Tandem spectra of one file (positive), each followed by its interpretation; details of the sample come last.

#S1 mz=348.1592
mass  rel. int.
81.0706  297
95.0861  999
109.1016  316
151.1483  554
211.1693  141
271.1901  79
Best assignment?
Precursor ion composition C22H22NO3+; no structure assigned. Retention 602 s.
Peaks:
81.0706 C6H9+
95.0861 C7H11+
109.1016 C8H13+

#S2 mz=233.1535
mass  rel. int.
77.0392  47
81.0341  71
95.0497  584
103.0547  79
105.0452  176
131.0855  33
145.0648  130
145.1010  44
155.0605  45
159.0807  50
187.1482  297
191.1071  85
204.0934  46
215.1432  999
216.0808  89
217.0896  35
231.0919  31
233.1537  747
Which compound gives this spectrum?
The ion is C15H21O2+. Confidence 1.00. Retention 602 s.
Peaks:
77.0392 C6H5+
81.0341 C5H5O+
95.0497 C6H7O+
103.0547 C8H7+
145.0648 C10H9O+ (C5H12O lost)
145.1010 C11H13+ (C4H8O2 lost)
159.0807 C11H11O+ (C4H10O lost)
187.1482 C14H19+ (CH2O2 lost)
191.1071 C12H15O2+ (C3H6 lost)
215.1432 C15H19O+ (H2O lost)
233.1537 precursor

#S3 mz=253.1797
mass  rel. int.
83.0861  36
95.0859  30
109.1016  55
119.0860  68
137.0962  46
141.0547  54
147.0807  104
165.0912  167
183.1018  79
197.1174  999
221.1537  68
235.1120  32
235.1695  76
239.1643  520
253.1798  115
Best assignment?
The ion is C15H25O3+. Confidence 1.00. Retention 602 s.
Peaks:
109.1016 C8H13+
119.0860 C9H11+
137.0962 C9H13O+
141.0547 C7H9O3+
165.0912 C10H13O2+ (C5H12O lost)
183.1018 C10H15O3+ (C5H10 lost)
197.1174 C11H17O3+ (C4H8 lost)
221.1537 C14H21O2+ (CH4O lost)
235.1695 C15H23O2+ (H2O lost)
239.1643 C14H23O3+ (CH2 lost)
253.1798 precursor

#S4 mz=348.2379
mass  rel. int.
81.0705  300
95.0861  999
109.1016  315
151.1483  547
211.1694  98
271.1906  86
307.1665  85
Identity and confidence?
The ion is C17H34NO6+. Confidence 1.00. Retention 603 s.
Peaks:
81.0705 C6H9+
95.0861 C7H11+
109.1016 C8H13+
151.1483 C11H19+
211.1694 C13H23O2+
271.1906 C15H27O4+ (C2H7NO2 lost)

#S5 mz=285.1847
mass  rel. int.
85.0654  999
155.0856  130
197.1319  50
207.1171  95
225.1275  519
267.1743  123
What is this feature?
The ion is C19H25O2+. Confidence 1.00. Retention 603 s.
Peaks:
85.0654 C5H9O+
155.0856 C12H11+
207.1171 C16H15+ (C3H10O2 lost)
225.1275 C16H17O+ (C3H8O lost)
267.1743 C19H23O+ (H2O lost)

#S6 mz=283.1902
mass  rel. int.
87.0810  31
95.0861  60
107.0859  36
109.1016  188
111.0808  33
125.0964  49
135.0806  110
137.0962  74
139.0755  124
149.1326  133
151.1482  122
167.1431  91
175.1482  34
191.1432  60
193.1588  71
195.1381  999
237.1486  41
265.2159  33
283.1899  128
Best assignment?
Likely formula C16H26O4 ([M+H]+, ion C16H27O4+). Confidence 0.95. Retention 604 s.
Peaks:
95.0861 C7H11+
109.1016 C8H13+
125.0964 C8H13O+
135.0806 C9H11O+
137.0962 C9H13O+
139.0755 C8H11O2+
149.1326 C11H17+
151.1482 C11H19+
167.1431 C11H19O+
191.1432 C13H19O+ (C3H8O3 lost)
193.1588 C13H21O+ (C3H6O3 lost)
195.1381 C12H19O2+ (C4H8O2 lost)
237.1486 C14H21O3+ (C2H6O lost)
283.1899 precursor

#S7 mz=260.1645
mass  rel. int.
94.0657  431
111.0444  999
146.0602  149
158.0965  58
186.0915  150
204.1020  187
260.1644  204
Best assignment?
The ion is C16H22NO2+. Likely class: Benzene and substituted derivatives. Confidence 0.99. Retention 606 s.
Peaks:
94.0657 C6H8N+
111.0444 C6H7O2+
146.0602 C9H8NO+
158.0965 C11H12N+
186.0915 C12H12NO+ (C4H10O lost)
204.1020 C12H14NO2+ (C4H8 lost)
260.1644 precursor

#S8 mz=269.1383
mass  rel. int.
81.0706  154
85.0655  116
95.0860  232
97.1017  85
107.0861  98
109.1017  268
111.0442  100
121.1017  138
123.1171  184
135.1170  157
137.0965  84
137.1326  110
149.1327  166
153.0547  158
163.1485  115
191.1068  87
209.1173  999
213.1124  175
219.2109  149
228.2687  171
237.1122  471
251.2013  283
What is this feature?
Likely formula C14H20O5 ([M+H]+, ion C14H21O5+). Confidence 0.95. Retention 607 s.
Peaks:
81.0706 C6H9+
85.0655 C5H9O+
95.0860 C7H11+
97.1017 C7H13+
107.0861 C8H11+
109.1017 C8H13+
111.0442 C6H7O2+
121.1017 C9H13+
123.1171 C9H15+
135.1170 C10H15+
137.0965 C9H13O+
137.1326 C10H17+
149.1327 C11H17+
153.0547 C8H9O3+
163.1485 C12H19+
191.1068 C12H15O2+ (C2H6O3 lost)
209.1173 C12H17O3+ (C2H4O2 lost)
213.1124 C11H17O4+ (C3H4O lost)
237.1122 C13H17O4+ (CH4O lost)

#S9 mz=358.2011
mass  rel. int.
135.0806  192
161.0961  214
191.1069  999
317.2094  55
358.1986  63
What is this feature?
The ion is C21H28NO4+. Likely class: Benzene and substituted derivatives. Confidence 1.00. Retention 607 s.
Peaks:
135.0806 C9H11O+
161.0961 C11H13O+
191.1069 C12H15O2+
358.1986 precursor

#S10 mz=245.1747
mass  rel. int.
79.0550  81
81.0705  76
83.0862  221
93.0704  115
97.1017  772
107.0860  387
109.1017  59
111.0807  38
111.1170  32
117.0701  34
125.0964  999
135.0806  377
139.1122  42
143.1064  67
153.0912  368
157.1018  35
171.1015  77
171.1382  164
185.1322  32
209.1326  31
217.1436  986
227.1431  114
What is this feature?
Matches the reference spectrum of Diethyl azelate. Formula C13H24O4, ion [M+H]+, structure CCOC(=O)CCCCCCCC(=O)OCC. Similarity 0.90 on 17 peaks. Retention 608 s.
Peaks:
81.0705 C6H9+
83.0862 C6H11+
93.0704 C7H9+
97.1017 C7H13+
107.0860 C8H11+
109.1017 C8H13+
111.0807 C7H11O+
125.0964 C8H13O+
143.1064 C8H15O2+ (piece *CCCCCC(=O)OCC)
171.1015 C9H15O3+ (C4H10O lost)
171.1382 C10H19O2+ (piece *CCCCCCCC(=O)OCC)
217.1436 C11H21O4+ (C2H4 lost)

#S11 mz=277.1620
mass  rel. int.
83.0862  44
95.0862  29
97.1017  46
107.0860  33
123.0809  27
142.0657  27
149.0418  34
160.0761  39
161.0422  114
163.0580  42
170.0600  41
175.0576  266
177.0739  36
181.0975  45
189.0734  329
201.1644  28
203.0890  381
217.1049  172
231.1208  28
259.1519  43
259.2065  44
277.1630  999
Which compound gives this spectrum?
The ion is C17H25OS+. Confidence 0.91. Retention 609 s.
Peaks:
83.0862 C6H11+
95.0862 C7H11+
97.1017 C7H13+
107.0860 C8H11+
123.0809 C8H11O+
149.0418 C9H9S+
161.0422 C10H9S+
163.0580 C10H11S+
175.0576 C11H11S+
177.0739 C11H13S+
189.0734 C12H13S+ (C5H12O lost)
201.1644 C15H21+ (C2H4OS lost)
203.0890 C13H15S+ (C4H10O lost)
217.1049 C14H17S+ (C3H8O lost)
231.1208 C15H19S+ (C2H6O lost)
259.1519 C17H23S+ (H2O lost)
277.1630 precursor

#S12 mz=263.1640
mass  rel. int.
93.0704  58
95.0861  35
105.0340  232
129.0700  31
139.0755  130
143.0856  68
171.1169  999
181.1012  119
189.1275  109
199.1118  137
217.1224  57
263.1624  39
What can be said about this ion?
The ion is C16H23O3+. Confidence 1.00. Retention 609 s.
Peaks:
93.0704 C7H9+
105.0340 C7H5O+
139.0755 C8H11O2+
143.0856 C11H11+
171.1169 C13H15+ (C3H8O3 lost)
181.1012 C14H13+ (C2H10O3 lost)
189.1275 C13H17O+ (C3H6O2 lost)
199.1118 C14H15O+ (C2H8O2 lost)
217.1224 C14H17O2+ (C2H6O lost)
263.1624 precursor

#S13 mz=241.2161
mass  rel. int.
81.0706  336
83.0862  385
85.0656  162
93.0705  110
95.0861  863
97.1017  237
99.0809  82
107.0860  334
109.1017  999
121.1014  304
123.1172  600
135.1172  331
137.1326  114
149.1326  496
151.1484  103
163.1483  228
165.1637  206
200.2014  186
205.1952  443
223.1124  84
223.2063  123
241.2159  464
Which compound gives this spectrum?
Likely formula C15H28O2 ([M+H]+, ion C15H29O2+). Confidence 0.88. Retention 610 s.
Peaks:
81.0706 C6H9+
83.0862 C6H11+
85.0656 C5H9O+
93.0705 C7H9+
95.0861 C7H11+
97.1017 C7H13+
99.0809 C6H11O+
107.0860 C8H11+
109.1017 C8H13+
121.1014 C9H13+
123.1172 C9H15+
137.1326 C10H17+
151.1484 C11H19+ (C4H10O2 lost)
163.1483 C12H19+ (C3H10O2 lost)
165.1637 C12H21+ (C3H8O2 lost)
205.1952 C15H25+ (2 H2O lost)
223.2063 C15H27O+ (H2O lost)
241.2159 precursor

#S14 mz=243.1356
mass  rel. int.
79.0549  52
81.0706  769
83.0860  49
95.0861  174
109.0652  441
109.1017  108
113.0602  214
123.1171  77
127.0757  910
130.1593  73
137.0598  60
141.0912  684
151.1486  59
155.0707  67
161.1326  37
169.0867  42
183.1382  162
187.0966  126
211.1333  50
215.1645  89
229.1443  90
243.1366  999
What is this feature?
The ion is C14H20NaO2+. Another ion of the same compound would help confirm this. Confidence 0.97. Retention 612 s.
Peaks:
79.0549 C6H7+
81.0706 C6H9+
83.0860 C6H11+
95.0861 C7H11+
109.0652 C7H9O+
109.1017 C8H13+
113.0602 C6H9O2+
123.1171 C9H15+
127.0757 C7H11O2+
137.0598 C8H9O2+
141.0912 C8H13O2+
151.1486 C11H19+ (C3HNaO2 lost)
161.1326 C12H17+ (C2H3NaO2 lost)
183.1382 C11H19O2+ (C3HNa lost)
243.1366 precursor

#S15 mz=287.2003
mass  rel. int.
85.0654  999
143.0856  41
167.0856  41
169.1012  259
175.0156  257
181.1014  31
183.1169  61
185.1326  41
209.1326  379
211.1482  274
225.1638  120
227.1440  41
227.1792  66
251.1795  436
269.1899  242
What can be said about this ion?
The ion is C19H27O2+. Confidence 0.99. Retention 613 s.
Peaks:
85.0654 C5H9O+
143.0856 C11H11+
169.1012 C13H13+
183.1169 C14H15+
185.1326 C14H17+
209.1326 C16H17+ (C3H10O2 lost)
211.1482 C16H19+ (C3H8O2 lost)
225.1638 C17H21+ (C2H6O2 lost)
227.1440 C16H19O+ (C3H8O lost)
227.1792 C17H23+ (C2H4O2 lost)
251.1795 C19H23+ (2 H2O lost)
269.1899 C19H25O+ (H2O lost)

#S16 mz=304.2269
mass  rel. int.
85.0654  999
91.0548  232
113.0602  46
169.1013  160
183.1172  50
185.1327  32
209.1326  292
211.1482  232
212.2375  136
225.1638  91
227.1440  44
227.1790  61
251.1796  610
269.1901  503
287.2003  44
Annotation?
The ion is C19H30NO2+. Confidence 0.99. Retention 614 s.
Peaks:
85.0654 C5H9O+
91.0548 C7H7+
113.0602 C6H9O2+
209.1326 C16H17+ (C3H13NO2 lost)
211.1482 C16H19+ (C3H11NO2 lost)
225.1638 C17H21+ (C2H9NO2 lost)
227.1440 C16H19O+ (C3H11NO lost)
227.1790 C17H23+ (C2H7NO2 lost)
251.1796 C19H23+ (2 H2O + NH3 lost)
269.1901 C19H25O+ (H2O + NH3 lost)
287.2003 C19H27O2+ (NH3 lost)

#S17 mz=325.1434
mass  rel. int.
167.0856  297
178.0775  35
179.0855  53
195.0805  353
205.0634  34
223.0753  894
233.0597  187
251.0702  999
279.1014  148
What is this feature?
The ion is C20H21O4+. Confidence 1.00. Retention 614 s.
Peaks:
167.0856 C13H11+
179.0855 C14H11+
195.0805 C14H11O+
223.0753 C15H11O2+
251.0702 C16H11O3+ (C4H10O lost)
279.1014 C18H15O3+ (C2H6O lost)

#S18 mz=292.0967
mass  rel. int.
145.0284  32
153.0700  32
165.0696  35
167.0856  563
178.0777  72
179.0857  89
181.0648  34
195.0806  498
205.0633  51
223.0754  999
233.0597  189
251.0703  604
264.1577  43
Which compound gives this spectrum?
The ion is C18H14NO3+. Confidence 0.98. Retention 615 s.
Peaks:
167.0856 C13H11+
179.0857 C14H11+
195.0806 C14H11O+ (C4H3NO2 lost)
223.0754 C15H11O2+ (C3H3NO lost)
233.0597 C16H9O2+ (C2H5NO lost)
251.0703 C16H11O3+ (C2H3N lost)

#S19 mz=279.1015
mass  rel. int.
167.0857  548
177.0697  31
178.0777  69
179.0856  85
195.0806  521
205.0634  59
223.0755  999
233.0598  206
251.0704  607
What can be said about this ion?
The ion is C18H15O3+. Confidence 1.00. Retention 615 s.
Peaks:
167.0857 C13H11+
179.0856 C14H11+
195.0806 C14H11O+ (C4H4O2 lost)
223.0755 C15H11O2+ (C3H4O lost)
233.0598 C16H9O2+ (C2H6O lost)
251.0704 C16H11O3+ (C2H4 lost)

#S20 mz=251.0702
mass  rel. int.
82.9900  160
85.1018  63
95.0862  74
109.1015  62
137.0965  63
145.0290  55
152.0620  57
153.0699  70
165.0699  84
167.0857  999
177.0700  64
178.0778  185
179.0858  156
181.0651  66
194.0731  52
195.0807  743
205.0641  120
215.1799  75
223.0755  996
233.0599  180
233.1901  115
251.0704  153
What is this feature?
The ion is C16H11O3+. Confidence 1.00. Retention 615 s.
Peaks:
145.0290 C9H5O2+
153.0699 C12H9+ (C4H2O3 lost)
165.0699 C13H9+ (C3H2O3 lost)
167.0857 C13H11+ (C3O3 lost)
177.0700 C14H9+ (C2H2O3 lost)
178.0778 C14H10+•
179.0858 C14H11+ (C2O3 lost)
181.0651 C13H9O+ (C3H2O2 lost)
195.0807 C14H11O+ (C2O2 lost)
223.0755 C15H11O2+ (CO lost)
233.0599 C16H9O2+ (H2O lost)
251.0704 precursor

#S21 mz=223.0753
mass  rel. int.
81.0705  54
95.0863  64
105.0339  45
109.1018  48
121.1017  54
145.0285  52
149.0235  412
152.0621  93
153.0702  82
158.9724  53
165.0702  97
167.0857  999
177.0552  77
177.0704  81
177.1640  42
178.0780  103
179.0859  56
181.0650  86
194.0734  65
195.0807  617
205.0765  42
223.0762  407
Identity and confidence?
The ion is C15H11O2+. Confidence 1.00. Co-elutes with S17, which gives this ion as a fragment: possibly formed in the source. Retention 616 s.
Peaks:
105.0339 C7H5O+
145.0285 C9H5O2+ (C6H6 lost)
153.0702 C12H9+ (C3H2O2 lost)
165.0702 C13H9+ (C2H2O2 lost)
167.0857 C13H11+ (C2O2 lost)
177.0704 C14H9+ (CH2O2 lost)
178.0780 C14H10+•
179.0859 C14H11+ (CO2 lost)
181.0650 C13H9O+ (C2H2O lost)
195.0807 C14H11O+ (CO lost)
223.0762 precursor

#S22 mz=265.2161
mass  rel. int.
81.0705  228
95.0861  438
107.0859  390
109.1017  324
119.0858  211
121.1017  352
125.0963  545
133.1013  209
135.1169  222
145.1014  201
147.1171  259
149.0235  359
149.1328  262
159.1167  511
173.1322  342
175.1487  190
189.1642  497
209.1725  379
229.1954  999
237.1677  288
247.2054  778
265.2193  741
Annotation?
The ion is C17H29O2+. Confidence 0.99. Retention 617 s.
Peaks:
81.0705 C6H9+
95.0861 C7H11+
107.0859 C8H11+
109.1017 C8H13+
119.0858 C9H11+
121.1017 C9H13+
125.0963 C8H13O+
133.1013 C10H13+
135.1169 C10H15+
145.1014 C11H13+
147.1171 C11H15+
149.1328 C11H17+
175.1487 C13H19+ (C4H10O2 lost)
189.1642 C14H21+ (C3H8O2 lost)
229.1954 C17H25+ (2 H2O lost)
247.2054 C17H27O+ (H2O lost)
265.2193 precursor

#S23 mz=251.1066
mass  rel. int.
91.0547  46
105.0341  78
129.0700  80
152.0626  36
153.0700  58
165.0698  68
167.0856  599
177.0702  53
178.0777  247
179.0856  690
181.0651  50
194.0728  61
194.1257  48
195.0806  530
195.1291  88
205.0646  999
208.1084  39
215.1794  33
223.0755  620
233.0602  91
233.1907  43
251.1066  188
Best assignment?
The ion is C17H15O2+. Confidence 1.00. Retention 617 s.
Peaks:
91.0547 C7H7+
105.0341 C7H5O+
129.0700 C10H9+
153.0700 C12H9+ (C5H6O2 lost)
165.0698 C13H9+ (C4H6O2 lost)
167.0856 C13H11+ (C4H4O2 lost)
177.0702 C14H9+ (C3H6O2 lost)
178.0777 C14H10+•
179.0856 C14H11+ (C3H4O2 lost)
181.0651 C13H9O+ (C4H6O lost)
195.0806 C14H11O+ (C3H4O lost)
205.0646 C15H9O+ (C2H6O lost)
223.0755 C15H11O2+ (C2H4 lost)
251.1066 precursor

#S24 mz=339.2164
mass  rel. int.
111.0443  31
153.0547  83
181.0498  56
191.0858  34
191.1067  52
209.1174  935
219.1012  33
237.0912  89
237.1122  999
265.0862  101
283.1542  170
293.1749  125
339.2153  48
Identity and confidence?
Likely formula C19H30O5 ([M+H]+, ion C19H31O5+). Likely class: Carboxylic acids and derivatives. Confidence 0.96. Retention 620 s.
Peaks:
153.0547 C8H9O3+
181.0498 C9H9O4+
191.1067 C12H15O2+
209.1174 C12H17O3+
237.1122 C13H17O4+
283.1542 C15H23O5+ (C4H8 lost)
293.1749 C17H25O4+ (C2H6O lost)
339.2153 precursor

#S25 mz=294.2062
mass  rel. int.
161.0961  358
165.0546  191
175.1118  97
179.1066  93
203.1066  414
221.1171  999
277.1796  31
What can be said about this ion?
The ion is C17H28NO3+. Likely class: Benzene and substituted derivatives. Confidence 1.00. Retention 621 s.
Peaks:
161.0961 C11H13O+
165.0546 C9H9O3+
175.1118 C12H15O+
179.1066 C11H15O2+
221.1171 C13H17O3+ (C4H11N lost)

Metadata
Source given for the study: environmental samples
MS platform: Q Exactive
Sample metadata: method: acidic mobile phase; material: seawater dissolved organic matter; setting: surface seawater, pier
Study: 2D-DOM I
